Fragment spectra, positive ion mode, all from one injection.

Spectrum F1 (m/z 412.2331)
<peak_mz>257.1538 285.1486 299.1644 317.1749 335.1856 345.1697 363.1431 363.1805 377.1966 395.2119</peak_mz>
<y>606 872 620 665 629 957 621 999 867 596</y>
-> Ion C21H34NO7+, likely [M+NH4]+ of C21H30O7; structure open. tR 530 s.
Peak formulas, by exact mass: 285.1486 C18H21O3+; 299.1644 C19H23O3+; 317.1749 C19H25O4+ (C2H9NO3 lost); 335.1856 C19H27O5+ (C2H7NO2 lost); 345.1697 C20H25O5+ (CH9NO2 lost); 363.1805 C20H27O6+ (CH7NO lost); 377.1966 C21H29O6+ (H2O + NH3 lost)

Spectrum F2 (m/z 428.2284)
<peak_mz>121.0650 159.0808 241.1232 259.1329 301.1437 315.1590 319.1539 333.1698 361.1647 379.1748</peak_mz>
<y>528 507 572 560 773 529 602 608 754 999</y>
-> Ion C21H34NO8+, likely [M+NH4]+ of C21H30O8; structure open. tR 531 s.
Peak formulas, by exact mass: 121.0650 C8H9O+; 159.0808 C11H11O+; 301.1437 C18H21O4+; 315.1590 C19H23O4+; 319.1539 C18H23O5+; 333.1698 C19H25O5+ (C2H9NO3 lost); 361.1647 C20H25O6+ (CH9NO2 lost); 379.1748 C20H27O7+ (CH7NO lost)

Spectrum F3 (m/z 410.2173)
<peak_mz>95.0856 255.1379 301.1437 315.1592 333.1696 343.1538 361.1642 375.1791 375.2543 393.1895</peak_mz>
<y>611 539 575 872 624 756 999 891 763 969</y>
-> Ion C21H32NO7+, likely [M+NH4]+ of C21H28O7; structure open. tR 531 s.
Peak formulas, by exact mass: 95.0856 C7H11+; 301.1437 C18H21O4+; 315.1592 C19H23O4+ (C2H9NO3 lost); 333.1696 C19H25O5+ (C2H7NO2 lost); 343.1538 C20H23O5+ (CH9NO2 lost); 361.1642 C20H25O6+ (CH7NO lost)

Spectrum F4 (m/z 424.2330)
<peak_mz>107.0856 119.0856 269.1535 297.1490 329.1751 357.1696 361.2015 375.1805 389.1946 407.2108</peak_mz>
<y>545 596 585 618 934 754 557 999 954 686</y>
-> Ion C22H34NO7+, likely [M+NH4]+ of C22H30O7; structure open. tR 532 s.
Peak formulas, by exact mass: 107.0856 C8H11+; 119.0856 C9H11+; 297.1490 C19H21O3+; 329.1751 C20H25O4+ (C2H9NO3 lost); 357.1696 C21H25O5+ (CH9NO2 lost); 361.2015 C21H29O5+ (CH5NO2 lost); 375.1805 C21H27O6+ (CH7NO lost)

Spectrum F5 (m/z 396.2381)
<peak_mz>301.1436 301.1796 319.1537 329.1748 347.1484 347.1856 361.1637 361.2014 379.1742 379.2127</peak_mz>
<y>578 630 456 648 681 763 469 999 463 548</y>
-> Ion C21H34NO6+, likely [M+NH4]+ of C21H30O6; structure open. tR 532 s.
Peak formulas, by exact mass: 301.1436 C18H21O4+ (C3H13NO2 lost); 301.1796 C19H25O3+ (C2H9NO3 lost); 319.1537 C18H23O5+ (C3H11NO lost); 329.1748 C20H25O4+ (CH9NO2 lost); 347.1856 C20H27O5+ (CH7NO lost); 361.2014 C21H29O5+ (H2O + NH3 lost); 379.2127 C21H31O6+ (NH3 lost)

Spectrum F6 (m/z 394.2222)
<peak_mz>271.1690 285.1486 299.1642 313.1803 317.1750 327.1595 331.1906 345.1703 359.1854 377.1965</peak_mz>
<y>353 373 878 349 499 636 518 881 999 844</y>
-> Ion C21H32NO6+, likely [M+NH4]+ of C21H28O6; structure open. tR 533 s.
Peak formulas, by exact mass: 271.1690 C18H23O2+; 285.1486 C18H21O3+; 299.1642 C19H23O3+ (C2H9NO3 lost); 313.1803 C20H25O3+ (CH7NO3 lost); 317.1750 C19H25O4+ (C2H7NO2 lost); 327.1595 C20H23O4+ (CH9NO2 lost); 331.1906 C20H27O4+ (CH5NO2 lost); 345.1703 C20H25O5+ (CH7NO lost); 359.1854 C21H27O5+ (H2O + NH3 lost); 377.1965 C21H29O6+ (NH3 lost)

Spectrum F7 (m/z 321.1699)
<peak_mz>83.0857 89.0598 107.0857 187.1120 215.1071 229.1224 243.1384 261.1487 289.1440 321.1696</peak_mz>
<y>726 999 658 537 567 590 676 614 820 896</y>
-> Ion C18H25O5+, likely [M+H]+ of C18H24O5; structure open. tR 534 s.
Peak formulas, by exact mass: 83.0857 C6H11+; 107.0857 C8H11+; 187.1120 C13H15O+; 215.1071 C14H15O2+; 229.1224 C15H17O2+ (C3H8O3 lost); 243.1384 C16H19O2+ (C2H6O3 lost); 261.1487 C16H21O3+ (C2H4O2 lost); 289.1440 C17H21O4+ (CH4O lost); 321.1696 C18H25O5+ (precursor)

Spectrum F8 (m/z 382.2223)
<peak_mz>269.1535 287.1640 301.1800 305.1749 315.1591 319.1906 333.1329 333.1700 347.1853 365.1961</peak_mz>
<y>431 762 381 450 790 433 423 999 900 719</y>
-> Ion C20H32NO6+, likely [M+NH4]+ of C20H28O6; structure open. tR 535 s.
Peak formulas, by exact mass: 269.1535 C18H21O2+; 287.1640 C18H23O3+ (C2H9NO3 lost); 301.1800 C19H25O3+ (CH7NO3 lost); 305.1749 C18H25O4+ (C2H7NO2 lost); 315.1591 C19H23O4+ (CH9NO2 lost); 319.1906 C19H27O4+ (CH5NO2 lost); 333.1700 C19H25O5+ (CH7NO lost); 347.1853 C20H27O5+ (H2O + NH3 lost); 365.1961 C20H29O6+ (NH3 lost)

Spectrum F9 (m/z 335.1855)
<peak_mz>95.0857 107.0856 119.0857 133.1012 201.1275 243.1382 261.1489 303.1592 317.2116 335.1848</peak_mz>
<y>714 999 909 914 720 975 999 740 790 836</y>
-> Composition C19H27O5+; not identified further. tR 536 s.
Peak formulas, by exact mass: 95.0857 C7H11+; 107.0856 C8H11+; 119.0857 C9H11+; 133.1012 C10H13+; 201.1275 C14H17O+; 243.1382 C16H19O2+ (C3H8O3 lost); 261.1489 C16H21O3+ (C3H6O2 lost); 303.1592 C18H23O4+ (CH4O lost); 335.1848 C19H27O5+ (precursor)

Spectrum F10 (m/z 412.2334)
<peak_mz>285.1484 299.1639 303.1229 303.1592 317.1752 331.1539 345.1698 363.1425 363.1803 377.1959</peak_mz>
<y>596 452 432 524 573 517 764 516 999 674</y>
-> Ion C21H34NO7+, likely [M+NH4]+ of C21H30O7; structure open. tR 536 s.
Peak formulas, by exact mass: 285.1484 C18H21O3+; 299.1639 C19H23O3+; 303.1592 C18H23O4+; 317.1752 C19H25O4+ (C2H9NO3 lost); 331.1539 C19H23O5+ (C2H11NO2 lost); 345.1698 C20H25O5+ (CH9NO2 lost); 363.1803 C20H27O6+ (CH7NO lost); 377.1959 C21H29O6+ (H2O + NH3 lost)

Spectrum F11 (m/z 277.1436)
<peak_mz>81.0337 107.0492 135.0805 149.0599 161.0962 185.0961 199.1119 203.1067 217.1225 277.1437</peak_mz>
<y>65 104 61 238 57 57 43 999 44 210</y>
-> Composition C16H21O4+; not identified further. tR 537 s.
Peak formulas, by exact mass: 81.0337 C5H5O+; 107.0492 C7H7O+; 135.0805 C9H11O+; 149.0599 C9H9O2+; 161.0962 C11H13O+; 185.0961 C13H13O+ (C3H8O3 lost); 199.1119 C14H15O+ (C2H6O3 lost); 203.1067 C13H15O2+ (C3H6O2 lost); 217.1225 C14H17O2+ (C2H4O2 lost); 277.1437 C16H21O4+ (precursor)

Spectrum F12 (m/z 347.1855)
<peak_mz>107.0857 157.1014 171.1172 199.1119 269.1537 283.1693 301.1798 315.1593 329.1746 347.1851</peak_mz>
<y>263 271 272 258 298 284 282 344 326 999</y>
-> Composition C20H27O5+; not identified further. tR 537 s.
Peak formulas, by exact mass: 107.0857 C8H11+; 157.1014 C12H13+; 171.1172 C13H15+; 199.1119 C14H15O+; 269.1537 C18H21O2+ (C2H6O3 lost); 283.1693 C19H23O2+ (CH2O2 + H2O lost); 301.1798 C19H25O3+ (CH2O2 lost); 315.1593 C19H23O4+ (CH4O lost); 329.1746 C20H25O4+ (H2O lost); 347.1851 C20H27O5+ (precursor)

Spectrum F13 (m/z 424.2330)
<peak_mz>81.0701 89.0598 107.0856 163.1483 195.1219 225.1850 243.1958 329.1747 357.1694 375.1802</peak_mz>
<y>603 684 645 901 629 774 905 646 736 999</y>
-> Ion C22H34NO7+, likely [M+NH4]+ of C22H30O7; structure open. tR 539 s.
Peak formulas, by exact mass: 81.0701 C6H9+; 89.0598 C4H9O2+; 107.0856 C8H11+; 163.1483 C12H19+; 225.1850 C14H25O2+; 243.1958 C14H27O3+; 329.1747 C20H25O4+ (C2H9NO3 lost); 357.1694 C21H25O5+ (CH9NO2 lost); 375.1802 C21H27O6+ (CH7NO lost)

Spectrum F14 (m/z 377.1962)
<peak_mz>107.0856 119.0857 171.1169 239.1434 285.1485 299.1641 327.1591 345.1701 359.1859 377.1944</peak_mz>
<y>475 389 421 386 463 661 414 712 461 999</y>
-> Composition C21H29O6+; not identified further. Class: Prenol lipids. tR 540 s.
Peak formulas, by exact mass: 107.0856 C8H11+; 119.0857 C9H11+; 171.1169 C13H15+; 239.1434 C17H19O+; 285.1485 C18H21O3+ (C3H8O3 lost); 299.1641 C19H23O3+ (C2H6O3 lost); 327.1591 C20H23O4+ (CH6O2 lost); 345.1701 C20H25O5+ (CH4O lost); 359.1859 C21H27O5+ (H2O lost); 377.1944 C21H29O6+ (precursor)

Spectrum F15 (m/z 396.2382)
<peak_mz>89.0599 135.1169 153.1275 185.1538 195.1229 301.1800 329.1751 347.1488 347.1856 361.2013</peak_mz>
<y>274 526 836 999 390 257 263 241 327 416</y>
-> Ion C21H34NO6+, likely [M+NH4]+ of C21H30O6; structure open. tR 540 s.
Peak formulas, by exact mass: 135.1169 C10H15+; 153.1275 C10H17O+; 185.1538 C11H21O2+; 195.1229 C8H19O5+; 301.1800 C19H25O3+ (C2H9NO3 lost); 329.1751 C20H25O4+ (CH9NO2 lost); 347.1856 C20H27O5+ (CH7NO lost); 361.2013 C21H29O5+ (H2O + NH3 lost)

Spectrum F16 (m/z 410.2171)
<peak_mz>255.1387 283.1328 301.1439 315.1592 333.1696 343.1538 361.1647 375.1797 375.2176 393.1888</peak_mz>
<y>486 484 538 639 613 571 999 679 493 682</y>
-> Ion C21H32NO7+, likely [M+NH4]+ of C21H28O7; structure open. tR 541 s.
Peak formulas, by exact mass: 283.1328 C18H19O3+; 301.1439 C18H21O4+; 315.1592 C19H23O4+ (C2H9NO3 lost); 333.1696 C19H25O5+ (C2H7NO2 lost); 343.1538 C20H23O5+ (CH9NO2 lost); 361.1647 C20H25O6+ (CH7NO lost); 375.1797 C21H27O6+ (H2O + NH3 lost)

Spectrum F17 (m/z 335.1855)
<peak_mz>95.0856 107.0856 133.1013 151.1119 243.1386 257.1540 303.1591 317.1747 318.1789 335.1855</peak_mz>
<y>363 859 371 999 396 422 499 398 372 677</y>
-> Composition C19H27O5+; not identified further. tR 541 s.
Peak formulas, by exact mass: 95.0856 C7H11+; 107.0856 C8H11+; 133.1013 C10H13+; 151.1119 C10H15O+; 243.1386 C16H19O2+ (C3H8O3 lost); 257.1540 C17H21O2+ (C2H6O3 lost); 303.1591 C18H23O4+ (CH4O lost); 317.1747 C19H25O4+ (H2O lost); 335.1855 C19H27O5+ (precursor)

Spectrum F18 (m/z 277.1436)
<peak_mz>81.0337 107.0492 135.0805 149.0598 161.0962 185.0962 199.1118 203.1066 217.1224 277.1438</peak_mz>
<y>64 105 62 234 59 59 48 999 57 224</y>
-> Composition C16H21O4+; not identified further. tR 542 s.
Peak formulas, by exact mass: 81.0337 C5H5O+; 107.0492 C7H7O+; 135.0805 C9H11O+; 149.0598 C9H9O2+; 161.0962 C11H13O+; 185.0962 C13H13O+ (C3H8O3 lost); 199.1118 C14H15O+ (C2H6O3 lost); 203.1066 C13H15O2+ (C3H6O2 lost); 217.1224 C14H17O2+ (C2H4O2 lost); 277.1438 C16H21O4+ (precursor)

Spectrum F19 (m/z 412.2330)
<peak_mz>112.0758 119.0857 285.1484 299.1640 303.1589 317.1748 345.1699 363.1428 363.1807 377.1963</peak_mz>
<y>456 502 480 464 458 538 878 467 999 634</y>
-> Composition C21H34NO7+; not identified further. tR 543 s.
Peak formulas, by exact mass: 119.0857 C9H11+; 285.1484 C18H21O3+; 299.1640 C19H23O3+; 303.1589 C18H23O4+; 317.1748 C19H25O4+ (C2H9NO3 lost); 345.1699 C20H25O5+ (CH9NO2 lost); 363.1807 C20H27O6+ (CH7NO lost); 377.1963 C21H29O6+ (H2O + NH3 lost)

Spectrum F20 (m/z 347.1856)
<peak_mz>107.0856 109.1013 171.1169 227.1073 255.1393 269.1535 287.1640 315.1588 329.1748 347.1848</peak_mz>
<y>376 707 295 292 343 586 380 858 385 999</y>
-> Composition C20H27O5+; not identified further. tR 544 s.
Peak formulas, by exact mass: 107.0856 C8H11+; 109.1013 C8H13+; 171.1169 C13H15+; 227.1073 C15H15O2+; 269.1535 C18H21O2+ (C2H6O3 lost); 287.1640 C18H23O3+ (C2H4O2 lost); 315.1588 C19H23O4+ (CH4O lost); 329.1748 C20H25O4+ (H2O lost); 347.1848 C20H27O5+ (precursor)

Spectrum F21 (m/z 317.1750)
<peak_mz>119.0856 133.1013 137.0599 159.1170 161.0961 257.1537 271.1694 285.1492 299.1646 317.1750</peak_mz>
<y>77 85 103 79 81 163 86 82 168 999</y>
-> Composition C19H25O4+; not identified further. tR 545 s.
Peak formulas, by exact mass: 119.0856 C9H11+; 133.1013 C10H13+; 137.0599 C8H9O2+; 159.1170 C12H15+; 161.0961 C11H13O+; 257.1537 C17H21O2+ (C2H4O2 lost); 271.1694 C18H23O2+ (CH2O2 lost); 285.1492 C18H21O3+ (CH4O lost); 299.1646 C19H23O3+ (H2O lost); 317.1750 C19H25O4+ (precursor)

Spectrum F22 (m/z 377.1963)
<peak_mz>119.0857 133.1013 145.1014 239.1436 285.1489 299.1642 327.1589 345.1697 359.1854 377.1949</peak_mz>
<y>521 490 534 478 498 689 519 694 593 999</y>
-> Composition C21H29O6+; not identified further. tR 546 s.
Peak formulas, by exact mass: 119.0857 C9H11+; 133.1013 C10H13+; 145.1014 C11H13+; 239.1436 C17H19O+; 285.1489 C18H21O3+ (C3H8O3 lost); 299.1642 C19H23O3+ (C2H6O3 lost); 327.1589 C20H23O4+ (CH6O2 lost); 345.1697 C20H25O5+ (CH4O lost); 359.1854 C21H27O5+ (H2O lost); 377.1949 C21H29O6+ (precursor)

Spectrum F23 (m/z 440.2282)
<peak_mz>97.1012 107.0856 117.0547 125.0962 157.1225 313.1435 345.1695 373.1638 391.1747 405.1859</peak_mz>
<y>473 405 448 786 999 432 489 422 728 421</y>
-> Ion C22H34NO8+, likely [M+NH4]+ of C22H30O8; structure open. tR 546 s.
Peak formulas, by exact mass: 97.1012 C7H13+; 107.0856 C8H11+; 117.0547 C5H9O3+; 125.0962 C8H13O+; 157.1225 C9H17O2+; 313.1435 C19H21O4+; 345.1695 C20H25O5+ (C2H9NO3 lost); 373.1638 C21H25O6+ (CH9NO2 lost); 391.1747 C21H27O7+ (CH7NO lost)

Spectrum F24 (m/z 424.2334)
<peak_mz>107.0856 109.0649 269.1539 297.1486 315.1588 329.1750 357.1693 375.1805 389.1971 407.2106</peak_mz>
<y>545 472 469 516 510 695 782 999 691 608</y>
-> Ion C22H34NO7+, likely [M+NH4]+ of C22H30O7; structure open. tR 547 s.
Peak formulas, by exact mass: 107.0856 C8H11+; 109.0649 C7H9O+; 297.1486 C19H21O3+; 315.1588 C19H23O4+; 329.1750 C20H25O4+ (C2H9NO3 lost); 357.1693 C21H25O5+ (CH9NO2 lost); 375.1805 C21H27O6+ (CH7NO lost); 389.1971 C22H29O6+ (H2O + NH3 lost)

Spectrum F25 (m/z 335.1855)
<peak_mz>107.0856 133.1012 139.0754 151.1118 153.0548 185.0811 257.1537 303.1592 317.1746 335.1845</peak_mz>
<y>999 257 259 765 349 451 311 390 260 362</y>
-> Composition C19H27O5+; not identified further. tR 547 s.
Peak formulas, by exact mass: 107.0856 C8H11+; 133.1012 C10H13+; 139.0754 C8H11O2+; 151.1118 C10H15O+; 153.0548 C8H9O3+; 185.0811 C9H13O4+; 257.1537 C17H21O2+ (C2H6O3 lost); 303.1592 C18H23O4+ (CH4O lost); 317.1746 C19H25O4+ (H2O lost); 335.1845 C19H27O5+ (precursor)

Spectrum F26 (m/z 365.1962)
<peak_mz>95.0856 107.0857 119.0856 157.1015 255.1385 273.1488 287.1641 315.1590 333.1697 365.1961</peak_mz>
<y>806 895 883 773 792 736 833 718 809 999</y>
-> Composition C20H29O6+; not identified further. tR 547 s.
Peak formulas, by exact mass: 95.0856 C7H11+; 107.0857 C8H11+; 119.0856 C9H11+; 157.1015 C12H13+; 255.1385 C17H19O2+; 273.1488 C17H21O3+ (C3H8O3 lost); 287.1641 C18H23O3+ (C2H6O3 lost); 315.1590 C19H23O4+ (CH6O2 lost); 333.1697 C19H25O5+ (CH4O lost); 365.1961 C20H29O6+ (precursor)

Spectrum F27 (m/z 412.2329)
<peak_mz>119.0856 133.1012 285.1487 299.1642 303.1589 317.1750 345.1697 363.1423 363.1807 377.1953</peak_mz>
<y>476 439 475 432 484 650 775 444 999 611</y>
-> Ion C21H34NO7+, likely [M+NH4]+ of C21H30O7; structure open. tR 549 s.
Peak formulas, by exact mass: 119.0856 C9H11+; 133.1012 C10H13+; 285.1487 C18H21O3+; 299.1642 C19H23O3+; 303.1589 C18H23O4+; 317.1750 C19H25O4+ (C2H9NO3 lost); 345.1697 C20H25O5+ (CH9NO2 lost); 363.1807 C20H27O6+ (CH7NO lost); 377.1953 C21H29O6+ (H2O + NH3 lost)

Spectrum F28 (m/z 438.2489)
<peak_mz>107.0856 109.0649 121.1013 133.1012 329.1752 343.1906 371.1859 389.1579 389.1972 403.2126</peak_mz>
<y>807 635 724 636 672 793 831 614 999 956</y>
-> Ion C23H36NO7+, likely [M+NH4]+ of C23H32O7; structure open. tR 550 s.
Peak formulas, by exact mass: 107.0856 C8H11+; 109.0649 C7H9O+; 121.1013 C9H13+; 133.1012 C10H13+; 329.1752 C20H25O4+; 343.1906 C21H27O4+ (C2H9NO3 lost); 371.1859 C22H27O5+ (CH9NO2 lost); 389.1972 C22H29O6+ (CH7NO lost); 403.2126 C23H31O6+ (H2O + NH3 lost)

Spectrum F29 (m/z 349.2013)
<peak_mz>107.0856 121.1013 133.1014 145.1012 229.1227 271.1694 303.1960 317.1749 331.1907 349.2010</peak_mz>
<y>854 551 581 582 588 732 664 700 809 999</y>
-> Composition C20H29O5+; not identified further. tR 551 s.
Peak formulas, by exact mass: 107.0856 C8H11+; 121.1013 C9H13+; 133.1014 C10H13+; 145.1012 C11H13+; 229.1227 C15H17O2+; 271.1694 C18H23O2+ (C2H6O3 lost); 303.1960 C19H27O3+ (CH2O2 lost); 317.1749 C19H25O4+ (CH4O lost); 331.1907 C20H27O4+ (H2O lost); 349.2010 C20H29O5+ (precursor)

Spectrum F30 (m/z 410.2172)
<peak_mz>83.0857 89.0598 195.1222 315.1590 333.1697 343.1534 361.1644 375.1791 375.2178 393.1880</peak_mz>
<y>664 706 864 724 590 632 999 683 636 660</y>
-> Ion C21H32NO7+, likely [M+NH4]+ of C21H28O7; structure open. tR 551 s.
Peak formulas, by exact mass: 83.0857 C6H11+; 89.0598 C4H9O2+; 195.1222 C8H19O5+; 315.1590 C19H23O4+ (C2H9NO3 lost); 333.1697 C19H25O5+ (C2H7NO2 lost); 343.1534 C20H23O5+ (CH9NO2 lost); 361.1644 C20H25O6+ (CH7NO lost)

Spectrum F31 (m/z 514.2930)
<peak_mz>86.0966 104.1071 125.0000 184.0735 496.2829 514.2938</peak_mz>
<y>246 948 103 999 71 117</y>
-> lysophosphatidylcholine; LPC 18:5; C26H44NO7P; [M+H]+. tR 551 s.
Peak formulas, by exact mass: 86.0966 C5H12N+; 104.1071 C5H14NO+; 125.0000 C2H6O4P+; 184.0735 C5H15NO4P+; 496.2829 C26H43NO6P+ (H2O lost); 514.2938 C26H45NO7P+ (precursor)

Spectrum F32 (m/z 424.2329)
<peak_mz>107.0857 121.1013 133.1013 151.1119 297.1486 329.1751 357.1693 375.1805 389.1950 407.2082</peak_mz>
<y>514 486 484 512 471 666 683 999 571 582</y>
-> Ion C22H34NO7+, likely [M+NH4]+ of C22H30O7; structure open. tR 554 s.
Peak formulas, by exact mass: 107.0857 C8H11+; 121.1013 C9H13+; 133.1013 C10H13+; 151.1119 C10H15O+; 297.1486 C19H21O3+; 329.1751 C20H25O4+ (C2H9NO3 lost); 357.1693 C21H25O5+ (CH9NO2 lost); 375.1805 C21H27O6+ (CH7NO lost)

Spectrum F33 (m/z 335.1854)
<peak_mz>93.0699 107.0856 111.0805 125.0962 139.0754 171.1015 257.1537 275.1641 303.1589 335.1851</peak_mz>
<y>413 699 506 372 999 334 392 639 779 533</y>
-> Composition C19H27O5+; not identified further. tR 555 s.
Peak formulas, by exact mass: 93.0699 C7H9+; 107.0856 C8H11+; 111.0805 C7H11O+; 125.0962 C8H13O+; 139.0754 C8H11O2+; 171.1015 C9H15O3+; 257.1537 C17H21O2+ (C2H6O3 lost); 275.1641 C17H23O3+ (C2H4O2 lost); 303.1589 C18H23O4+ (CH4O lost); 335.1851 C19H27O5+ (precursor)

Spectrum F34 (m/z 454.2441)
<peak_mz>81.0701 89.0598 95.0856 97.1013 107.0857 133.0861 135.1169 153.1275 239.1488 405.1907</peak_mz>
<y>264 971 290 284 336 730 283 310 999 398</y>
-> Ion C23H36NO8+, likely [M+NH4]+ of C23H32O8; structure open. tR 557 s.
Peak formulas, by exact mass: 81.0701 C6H9+; 89.0598 C4H9O2+; 95.0856 C7H11+; 97.1013 C7H13+; 107.0857 C8H11+; 133.0861 C6H13O3+; 135.1169 C10H15+; 153.1275 C10H17O+; 239.1488 C10H23O6+; 405.1907 C22H29O7+ (CH7NO lost)

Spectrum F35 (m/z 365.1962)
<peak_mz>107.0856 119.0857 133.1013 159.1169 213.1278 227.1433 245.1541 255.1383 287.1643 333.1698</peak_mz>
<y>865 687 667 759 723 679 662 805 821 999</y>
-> Ion C20H29O6+, likely [M+H]+ of C20H28O6; structure open. tR 557 s.
Peak formulas, by exact mass: 107.0856 C8H11+; 119.0857 C9H11+; 133.1013 C10H13+; 159.1169 C12H15+; 213.1278 C15H17O+; 227.1433 C16H19O+; 245.1541 C16H21O2+; 255.1383 C17H19O2+; 287.1643 C18H23O3+ (C2H6O3 lost); 333.1698 C19H25O5+ (CH4O lost)

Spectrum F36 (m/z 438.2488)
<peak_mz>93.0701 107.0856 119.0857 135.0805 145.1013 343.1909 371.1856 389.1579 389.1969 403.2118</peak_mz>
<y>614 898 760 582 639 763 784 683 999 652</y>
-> Ion C23H36NO7+, likely [M+NH4]+ of C23H32O7; structure open. tR 558 s.
Peak formulas, by exact mass: 93.0701 C7H9+; 107.0856 C8H11+; 119.0857 C9H11+; 135.0805 C9H11O+; 145.1013 C11H13+; 343.1909 C21H27O4+ (C2H9NO3 lost); 371.1856 C22H27O5+ (CH9NO2 lost); 389.1969 C22H29O6+ (CH7NO lost); 403.2118 C23H31O6+ (H2O + NH3 lost)

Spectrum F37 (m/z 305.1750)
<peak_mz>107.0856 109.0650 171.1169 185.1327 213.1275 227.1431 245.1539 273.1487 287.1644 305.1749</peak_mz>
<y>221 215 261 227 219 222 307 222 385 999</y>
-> Composition C18H25O4+; not identified further. tR 560 s.
Peak formulas, by exact mass: 107.0856 C8H11+; 109.0650 C7H9O+; 171.1169 C13H15+; 185.1327 C14H17+; 213.1275 C15H17O+ (C3H8O3 lost); 227.1431 C16H19O+ (C2H6O3 lost); 245.1539 C16H21O2+ (C2H4O2 lost); 273.1487 C17H21O3+ (CH4O lost); 287.1644 C18H23O3+ (H2O lost); 305.1749 C18H25O4+ (precursor)

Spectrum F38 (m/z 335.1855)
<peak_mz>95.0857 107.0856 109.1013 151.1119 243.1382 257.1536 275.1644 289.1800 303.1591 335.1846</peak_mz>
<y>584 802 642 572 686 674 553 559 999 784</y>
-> Composition C19H27O5+; not identified further. tR 560 s.
Peak formulas, by exact mass: 95.0857 C7H11+; 107.0856 C8H11+; 109.1013 C8H13+; 151.1119 C10H15O+; 243.1382 C16H19O2+ (C3H8O3 lost); 257.1536 C17H21O2+ (C2H6O3 lost); 275.1644 C17H23O3+ (C2H4O2 lost); 289.1800 C18H25O3+ (CH2O2 lost); 303.1591 C18H23O4+ (CH4O lost); 335.1846 C19H27O5+ (precursor)

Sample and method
Source given for the study: Ocean Environmental Samples
MS platform: Q Exactive
Method: Q Exactive
Data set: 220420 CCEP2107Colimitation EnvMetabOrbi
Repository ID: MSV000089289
